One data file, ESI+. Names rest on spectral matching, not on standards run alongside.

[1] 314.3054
255.2320 100 C16H31O2+ (loss of C3H9N)
314.3053 45 precursor
Annotation?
The ion is C19H40NO2+. Likely class: Organonitrogen compounds. RT 13.6 min. Collision energy 32.
Candidates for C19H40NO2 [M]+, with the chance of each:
- trimethyl(2-tetradecanoyloxyethyl)azanium, CCCCCCCCCCCCCC(=O)OCC[N+](C)(C)C (0.42)
- none of these (0.58)

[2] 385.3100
385.3124 100 precursor
159.1180 14 C12H15+
129.0913 12 C7H13O2+
215.1810 12
367.3038 12
95.0856 11 C7H11+
161.1330 11 C12H17+
253.1947 11 C19H25+
145.1013 11 C11H13+
349.2927 11
147.1172 10 C11H15+
213.1652 10
135.1169 9 C10H15+
107.0856 9 C8H11+
239.1780 8
121.1014 7 C9H13+
255.2119 7 C19H27+
227.1806 7 C17H23+
81.0696 7 C6H9+
149.1332 6 C11H17+
323.2769 6
241.1926 6
185.1349 6
201.1637 6 C15H21+
105.0695 6 C8H9+
119.0869 6
187.1476 5 C14H19+
199.1489 5 C15H19+
Identity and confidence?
The ion is C26H41O2+. Likely class: Steroids and steroid derivatives. RT 13.6 min. Collision energy 32.

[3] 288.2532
106.0864 100 C4H12NO2+
88.0759 51 C4H10NO+
70.0652 23 C4H8N+
270.2787 22
57.0701 22 C4H9+
71.0856 18 C5H11+
85.1011 9
102.0913 7
72.0666 7
241.9908 5
72.0767 5
196.9563 5
Which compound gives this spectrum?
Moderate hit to Lauryl diethanolamide, CCCCCCCCCCCC(=O)N(CCO)CCO; C16H33NO3 as [M+H]+. The formula is firmer than the structure. Chain, branch and double-bond positions are not determined. Belongs to Lipids and lipid-like molecules > Fatty Acyls. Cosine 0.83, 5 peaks. RT 13.6 min. Collision energy 32.

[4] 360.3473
360.3467 100 precursor
298.3105 29 C19H40NO+ (loss of C2H6O2)
88.0758 5 C4H10NO+
102.0919 5 C5H12NO+
70.0652 3 C4H8N+
342.3370 2 C21H44NO2+ (loss of H2O)
324.3115 1
90.0814 1
Best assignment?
C21H46NO3+; most likely C21H45NO3 as [M+H]+. No structure assigned. Likely class: Organonitrogen compounds. RT 13.7 min. Collision energy 32.
Candidates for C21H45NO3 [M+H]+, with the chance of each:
- CCCCCCCCCCCCCCCN(CCO)CCOCCO (in silico) (0.22)
- none of these (0.78)

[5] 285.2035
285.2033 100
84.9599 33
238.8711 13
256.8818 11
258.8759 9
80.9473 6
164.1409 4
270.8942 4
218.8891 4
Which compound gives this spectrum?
No annotation. RT 13.7 min. Collision energy 32.

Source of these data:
Sample origin: Homo sapiens
Mass spectrometer: Thermo Q Exactive HF-X Orbitrap
Run type: standard
Material: NIST SRM 1950 blood plasma
This injection: chromatography: Reversed phase; Acquity UPLC HSS T3 C18 (100 x 2.1mm, 1.8um)
Dataset: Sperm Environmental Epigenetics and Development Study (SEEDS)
